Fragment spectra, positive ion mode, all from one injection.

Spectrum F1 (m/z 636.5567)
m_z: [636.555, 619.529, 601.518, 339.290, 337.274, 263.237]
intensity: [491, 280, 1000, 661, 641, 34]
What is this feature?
diacylglycerol; DG 18:1_18:2; C39H70O5; [M+NH4]+. tR 7.7 min.
Annotated peaks: m/z 636.555 C39H74NO5+ (precursor) | m/z 619.529 C39H71O5+ loss of NH3 | m/z 601.518 C39H69O4+ loss of H2O + NH3 | m/z 339.290 C21H39O3+ | m/z 337.274 C21H37O3+

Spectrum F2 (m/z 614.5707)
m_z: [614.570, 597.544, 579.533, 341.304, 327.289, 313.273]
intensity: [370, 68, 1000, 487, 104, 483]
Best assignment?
DG 16:0_18:0, C37H72O5, [M+NH4]+; diacylglycerol by its class-specific fragments. tR 8.4 min.
Annotated peaks: m/z 614.570 C37H76NO5+ (precursor) | m/z 597.544 C37H73O5+ loss of NH3 | m/z 579.533 C37H71O4+ loss of H2O + NH3 | m/z 341.304 C21H41O3+ | m/z 327.289 C20H39O3+ | m/z 313.273 C19H37O3+

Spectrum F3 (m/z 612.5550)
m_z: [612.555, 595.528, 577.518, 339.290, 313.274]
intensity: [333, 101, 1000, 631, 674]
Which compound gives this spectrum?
[M+NH4]+ of DG 16:0_18:1, C37H70O5 (rule-based lipid annotation). tR 8.0 min.
Annotated peaks: m/z 612.555 C37H74NO5+ (precursor) | m/z 595.528 C37H71O5+ loss of NH3 | m/z 577.518 C37H69O4+ loss of H2O + NH3 | m/z 339.290 C21H39O3+ | m/z 313.274 C19H37O3+

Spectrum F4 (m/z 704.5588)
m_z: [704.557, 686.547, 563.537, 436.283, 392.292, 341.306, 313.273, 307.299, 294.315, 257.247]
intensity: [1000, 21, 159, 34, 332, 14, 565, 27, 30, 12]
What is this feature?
Ion C39H79NO7P+, likely [M+H]+ of C39H78NO7P; structure open. Class: Glycerophospholipids. Estimated probability 1.00. tR 7.6 min.
Annotated peaks: m/z 704.557 C39H79NO7P+ (precursor) | m/z 563.537 C37H71O3+ | m/z 436.283 C21H43NO6P+ | m/z 392.292 C20H43NO4P+ | m/z 313.273 C19H37O3+ | m/z 307.299 C21H39O+ | m/z 294.315 C20H40N+

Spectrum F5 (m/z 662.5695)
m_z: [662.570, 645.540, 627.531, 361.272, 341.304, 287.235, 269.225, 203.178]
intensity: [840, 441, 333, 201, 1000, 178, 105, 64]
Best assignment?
DG 18:0_20:4, C41H72O5, [M+NH4]+; diacylglycerol by its class-specific fragments. tR 8.1 min.
Annotated peaks: m/z 662.570 C41H76NO5+ (precursor) | m/z 645.540 C41H73O5+ loss of NH3 | m/z 627.531 C41H71O4+ loss of H2O + NH3 | m/z 361.272 C23H37O3+ | m/z 341.304 C21H41O3+ | m/z 287.235 C20H31O+ | m/z 269.225 C20H29+ | m/z 203.178 C15H23+

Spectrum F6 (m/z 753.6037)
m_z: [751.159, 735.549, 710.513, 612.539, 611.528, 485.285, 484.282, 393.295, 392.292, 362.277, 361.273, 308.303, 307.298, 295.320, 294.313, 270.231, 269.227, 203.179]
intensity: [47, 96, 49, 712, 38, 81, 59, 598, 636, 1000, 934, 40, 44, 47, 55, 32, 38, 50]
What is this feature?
Not annotated. tR 7.3 min.

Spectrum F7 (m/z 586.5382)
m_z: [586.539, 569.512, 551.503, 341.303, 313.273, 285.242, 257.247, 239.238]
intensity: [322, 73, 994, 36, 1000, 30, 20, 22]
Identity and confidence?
Fragments are those of a diacylglycerol. Mass fits DG 16:0_16:0, C35H68O5, as [M+NH4]+. The spectrum gives chain length, not branching or attachment site. tR 7.9 min.
Annotated peaks: m/z 586.539 C35H72NO5+ (precursor) | m/z 569.512 C35H69O5+ loss of NH3 | m/z 551.503 C35H67O4+ loss of H2O + NH3 | m/z 313.273 C19H37O3+

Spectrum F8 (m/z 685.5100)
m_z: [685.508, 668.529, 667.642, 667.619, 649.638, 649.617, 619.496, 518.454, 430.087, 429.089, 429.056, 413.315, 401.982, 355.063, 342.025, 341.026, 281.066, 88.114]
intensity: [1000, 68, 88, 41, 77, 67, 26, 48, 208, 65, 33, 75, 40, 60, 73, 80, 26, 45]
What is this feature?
Unassigned. tR 8.4 min.

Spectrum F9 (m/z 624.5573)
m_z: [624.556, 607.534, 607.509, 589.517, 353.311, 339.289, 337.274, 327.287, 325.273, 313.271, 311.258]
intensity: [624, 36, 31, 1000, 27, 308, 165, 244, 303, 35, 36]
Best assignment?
DG 35:2, C38H70O5, [M+NH4]+; diacylglycerol by its class-specific fragments. tR 7.9 min.
Annotated peaks: m/z 624.556 C38H74NO5+ (precursor) | m/z 589.517 C38H69O4+ loss of H2O + NH3 | m/z 339.289 C21H39O3+ | m/z 337.274 C21H37O3+ | m/z 327.287 C20H39O3+ | m/z 325.273 C20H37O3+

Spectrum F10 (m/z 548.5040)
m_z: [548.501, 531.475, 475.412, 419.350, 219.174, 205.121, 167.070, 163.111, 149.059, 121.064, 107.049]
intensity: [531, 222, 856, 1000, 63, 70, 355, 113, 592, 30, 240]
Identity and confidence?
The ion is C35H66NO3+. Class: Fatty Acyls. Estimated probability 1.00. tR 8.2 min.
Annotated peaks: m/z 548.501 C35H66NO3+ (precursor) | m/z 531.475 C35H63O3+ loss of NH3 | m/z 475.412 C31H55O3+ loss of C4H11N | m/z 419.350 C27H47O3+ | m/z 219.174 C15H23O+ | m/z 205.121 C13H17O2+ | m/z 167.070 C9H11O3+ | m/z 163.111 C11H15O+ | m/z 149.059 C9H9O2+ | m/z 107.049 C7H7O+

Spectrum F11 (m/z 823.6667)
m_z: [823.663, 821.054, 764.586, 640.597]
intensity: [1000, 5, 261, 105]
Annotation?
Ion C46H93N2NaO6P+, likely [M+Na]+ of C46H93N2O6P; structure open. Class: Sphingolipids. Estimated probability 0.99. tR 8.0 min.
Annotated peaks: m/z 823.663 C46H93N2NaO6P+ (precursor) | m/z 764.586 C43H84NNaO6P+ loss of C3H9N

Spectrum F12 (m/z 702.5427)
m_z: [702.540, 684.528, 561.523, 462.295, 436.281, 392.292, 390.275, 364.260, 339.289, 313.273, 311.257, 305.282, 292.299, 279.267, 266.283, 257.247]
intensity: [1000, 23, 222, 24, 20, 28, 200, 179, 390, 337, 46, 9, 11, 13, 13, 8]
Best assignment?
Ion C39H77NO7P+, likely [M+H]+ of C39H76NO7P; structure open. Class: Glycerophospholipids. Estimated probability 1.00. tR 7.1 min.
Annotated peaks: m/z 702.540 C39H77NO7P+ (precursor) | m/z 684.528 C39H75NO6P+ loss of H2O | m/z 561.523 C37H69O3+ | m/z 462.295 C23H45NO6P+ | m/z 436.281 C21H43NO6P+ | m/z 392.292 C20H43NO4P+ | m/z 390.275 C20H41NO4P+ | m/z 364.260 C18H39NO4P+ | m/z 339.289 C21H39O3+ | m/z 313.273 C19H37O3+ | m/z 311.257 C19H35O3+

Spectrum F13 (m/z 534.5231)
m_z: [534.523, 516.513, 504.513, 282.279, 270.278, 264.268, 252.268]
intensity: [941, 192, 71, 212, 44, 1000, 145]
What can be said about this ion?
The ion is C35H68NO2+. Estimated probability 1.00. tR 7.2 min.
Annotated peaks: m/z 534.523 C35H68NO2+ (precursor) | m/z 516.513 C35H66NO+ loss of H2O | m/z 504.513 C34H66NO+ loss of CH2O | m/z 282.279 C18H36NO+ | m/z 270.278 C17H36NO+ | m/z 264.268 C18H34N+ | m/z 252.268 C17H34N+

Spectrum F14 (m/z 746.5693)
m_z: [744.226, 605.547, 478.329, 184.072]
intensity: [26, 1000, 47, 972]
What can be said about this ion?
The ion is C41H81NO8P+. Class: Glycerophospholipids. Estimated probability 0.99. tR 7.4 min.
Annotated peaks: m/z 605.547 C39H73O4+ | m/z 478.329 C24H49NO6P+ | m/z 184.072 C5H15NO4P+

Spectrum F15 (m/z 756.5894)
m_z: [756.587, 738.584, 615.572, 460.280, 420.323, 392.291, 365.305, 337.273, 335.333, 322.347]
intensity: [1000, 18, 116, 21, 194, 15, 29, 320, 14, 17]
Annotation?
Ion C43H83NO7P+, likely [M+H]+ of C43H82NO7P; structure open. Estimated probability 0.99. tR 7.8 min.
Annotated peaks: m/z 756.587 C43H83NO7P+ (precursor) | m/z 615.572 C41H75O3+ | m/z 460.280 C23H43NO6P+ | m/z 420.323 C22H47NO4P+ | m/z 392.291 C20H43NO4P+ | m/z 365.305 C23H41O3+ | m/z 337.273 C21H37O3+ | m/z 322.347 C22H44N+

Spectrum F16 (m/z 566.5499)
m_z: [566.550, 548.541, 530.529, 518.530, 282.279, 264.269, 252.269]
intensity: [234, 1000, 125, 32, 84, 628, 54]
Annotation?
Fragments are those of a ceramide. Mass fits Cer 18:1;O2/18:0, C36H71NO3, as [M+H]+. tR 7.5 min.
Annotated peaks: m/z 566.550 C36H72NO3+ (precursor) | m/z 548.541 C36H70NO2+ loss of H2O | m/z 530.529 C36H68NO+ loss of 2 H2O | m/z 282.279 C18H36NO+ | m/z 252.269 C17H34N+

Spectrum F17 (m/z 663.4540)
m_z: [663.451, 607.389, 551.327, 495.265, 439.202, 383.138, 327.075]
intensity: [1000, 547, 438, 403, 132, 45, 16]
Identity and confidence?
Putatively Tris(2,4-di-tert-butylphenyl)phosphate (C42H63O4P, [M+H]+): CC(C)(C)c1ccc(OP(=O)(Oc2ccc(C(C)(C)C)cc2C(C)(C)C)Oc2ccc(C(C)(C)C)cc2C(C)(C)C)c(C(C)(C)C)c1 Stereochemistry is not determined. (Organic acids and derivatives / Organic phosphoric acids and derivatives). tR 7.7 min.
Annotated peaks: m/z 663.451 C42H64O4P+ (precursor) | m/z 607.389 C38H56O4P+ loss of C4H8 | m/z 551.327 C34H48O4P+ | m/z 495.265 C30H40O4P+ | m/z 439.202 C26H32O4P+ | m/z 383.138 C22H24O4P+

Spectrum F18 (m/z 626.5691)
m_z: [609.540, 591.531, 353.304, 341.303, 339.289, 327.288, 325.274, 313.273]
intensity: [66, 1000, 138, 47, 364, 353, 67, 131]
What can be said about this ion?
diacylglycerol; DG 35:1; C38H72O5; [M+NH4]+. Sum composition; the individual chains are not resolved. tR 8.2 min.
Annotated peaks: m/z 609.540 C38H73O5+ loss of NH3 | m/z 591.531 C38H71O4+ loss of H2O + NH3 | m/z 353.304 C22H41O3+ | m/z 341.303 C21H41O3+ | m/z 339.289 C21H39O3+ | m/z 327.288 C20H39O3+ | m/z 325.274 C20H37O3+ | m/z 313.273 C19H37O3+

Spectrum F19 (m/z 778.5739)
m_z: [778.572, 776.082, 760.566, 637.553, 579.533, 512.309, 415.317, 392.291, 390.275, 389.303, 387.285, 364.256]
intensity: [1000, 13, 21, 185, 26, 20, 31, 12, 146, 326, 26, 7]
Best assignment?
Ion C45H81NO7P+, likely [M+H]+ of C45H80NO7P; structure open. Class: Glycerophospholipids. Estimated probability 0.99. tR 7.2 min.
Annotated peaks: m/z 778.572 C45H81NO7P+ (precursor) | m/z 760.566 C45H79NO6P+ loss of H2O | m/z 637.553 C43H73O3+ | m/z 579.533 C37H71O4+ | m/z 512.309 C27H47NO6P+ | m/z 415.317 C27H43O3+ | m/z 389.303 C25H41O3+

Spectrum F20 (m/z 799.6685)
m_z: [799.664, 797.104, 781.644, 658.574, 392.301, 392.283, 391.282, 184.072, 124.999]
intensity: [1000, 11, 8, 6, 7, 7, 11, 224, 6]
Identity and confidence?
Lipid: SM 41:2;O2 (C46H91N2O6P, [M+H]+). tR 7.4 min.
Annotated peaks: m/z 799.664 C46H92N2O6P+ (precursor) | m/z 184.072 C5H15NO4P+

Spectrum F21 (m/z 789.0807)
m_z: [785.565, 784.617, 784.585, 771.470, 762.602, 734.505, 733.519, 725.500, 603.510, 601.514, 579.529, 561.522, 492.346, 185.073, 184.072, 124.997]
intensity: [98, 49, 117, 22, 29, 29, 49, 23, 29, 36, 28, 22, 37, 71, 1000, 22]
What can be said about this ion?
Unassigned. tR 7.1 min.

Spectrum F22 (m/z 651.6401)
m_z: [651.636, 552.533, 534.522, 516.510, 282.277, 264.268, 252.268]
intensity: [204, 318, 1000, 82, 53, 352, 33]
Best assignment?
[M+NH4]+ of Cer 41:2;O2, C41H79NO3. Estimated probability 0.91. tR 7.2 min.
Annotated peaks: m/z 651.636 C41H83N2O3+ (precursor) | m/z 552.533 C35H70NO3+ loss of C6H13N | m/z 534.522 C35H68NO2+ | m/z 282.277 C18H36NO+ | m/z 264.268 C18H34N+

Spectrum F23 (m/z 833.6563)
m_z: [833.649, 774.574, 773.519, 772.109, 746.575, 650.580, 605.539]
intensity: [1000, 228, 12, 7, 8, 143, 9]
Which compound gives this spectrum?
[M+Na]+ of SM 42:3;O2, C47H91N2O6P. Estimated probability 0.97. tR 7.3 min.
Annotated peaks: m/z 833.649 C47H91N2NaO6P+ (precursor) | m/z 774.574 C44H82NNaO6P+ loss of C3H9N

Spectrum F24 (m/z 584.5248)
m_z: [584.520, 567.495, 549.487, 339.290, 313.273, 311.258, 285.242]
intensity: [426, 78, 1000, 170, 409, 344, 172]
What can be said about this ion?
diacylglycerol; DG 32:1; C35H66O5; [M+NH4]+. tR 7.5 min.
Annotated peaks: m/z 584.520 C35H70NO5+ (precursor) | m/z 567.495 C35H67O5+ loss of NH3 | m/z 549.487 C35H65O4+ loss of H2O + NH3 | m/z 339.290 C21H39O3+ | m/z 313.273 C19H37O3+ | m/z 311.258 C19H35O3+ | m/z 285.242 C17H33O3+

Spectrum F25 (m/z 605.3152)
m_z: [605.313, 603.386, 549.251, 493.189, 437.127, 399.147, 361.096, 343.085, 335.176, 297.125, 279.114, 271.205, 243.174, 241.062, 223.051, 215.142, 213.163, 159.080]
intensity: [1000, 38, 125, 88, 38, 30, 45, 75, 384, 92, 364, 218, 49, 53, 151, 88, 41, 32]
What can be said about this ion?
Tentative: Bis (2,4-di-tert-butylphenyl) pentaerythritol diphosphite (C33H50O6P2, [M+H]+), CC(C)(C)c1ccc(OP2OCC3(CO2)COP(Oc2ccc(C(C)(C)C)cc2C(C)(C)C)OC3)c(C(C)(C)C)c1, or a close isomer. tR 7.4 min.
Annotated peaks: m/z 605.313 C33H51O6P2+ (precursor) | m/z 335.176 C19H28O3P+ | m/z 279.114 C15H20O3P+ | m/z 271.205 C19H27O+ | m/z 243.174 C17H23O+ | m/z 223.051 C11H12O3P+ | m/z 215.142 C15H19O+ | m/z 213.163 C16H21+ | m/z 159.080 C11H11O+

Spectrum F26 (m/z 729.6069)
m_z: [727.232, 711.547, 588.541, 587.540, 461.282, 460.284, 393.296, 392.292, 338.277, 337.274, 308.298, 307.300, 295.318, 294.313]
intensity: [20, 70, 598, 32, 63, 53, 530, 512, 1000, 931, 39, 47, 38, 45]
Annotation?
Unknown. tR 7.3 min.

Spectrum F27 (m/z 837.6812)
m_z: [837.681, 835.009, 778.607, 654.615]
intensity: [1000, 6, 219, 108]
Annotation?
[M+Na]+ of SM 42:1;O2, C47H95N2O6P. Estimated probability 0.94. tR 8.2 min.
Annotated peaks: m/z 837.681 C47H95N2NaO6P+ (precursor) | m/z 778.607 C44H86NNaO6P+ loss of C3H9N

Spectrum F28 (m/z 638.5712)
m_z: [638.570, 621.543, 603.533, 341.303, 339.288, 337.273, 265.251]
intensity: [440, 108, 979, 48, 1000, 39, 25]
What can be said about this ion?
Fragments are those of a diacylglycerol. Mass fits DG 18:1_18:1, C39H72O5, as [M+NH4]+. tR 8.1 min.
Annotated peaks: m/z 638.570 C39H76NO5+ (precursor) | m/z 621.543 C39H73O5+ loss of NH3 | m/z 603.533 C39H71O4+ loss of H2O + NH3 | m/z 341.303 C21H41O3+ | m/z 339.288 C21H39O3+

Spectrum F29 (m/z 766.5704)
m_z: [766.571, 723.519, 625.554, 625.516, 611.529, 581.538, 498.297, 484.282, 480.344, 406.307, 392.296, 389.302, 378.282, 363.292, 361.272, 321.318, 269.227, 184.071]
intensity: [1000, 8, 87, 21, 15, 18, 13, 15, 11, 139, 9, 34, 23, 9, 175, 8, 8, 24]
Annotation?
The ion is C44H81NO7P+. Class: Glycerophospholipids. Estimated probability 0.98. tR 7.4 min.
Annotated peaks: m/z 766.571 C44H81NO7P+ (precursor) | m/z 625.554 C42H73O3+ | m/z 498.297 C26H45NO6P+ | m/z 484.282 C25H43NO6P+ | m/z 480.344 C24H51NO6P+ | m/z 392.296 C27H38NO+ | m/z 389.302 C25H41O3+ | m/z 361.272 C23H37O3+ | m/z 184.071 C9H12O4+•

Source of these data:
Organism: Homo sapiens
Material: plasma
Dataset: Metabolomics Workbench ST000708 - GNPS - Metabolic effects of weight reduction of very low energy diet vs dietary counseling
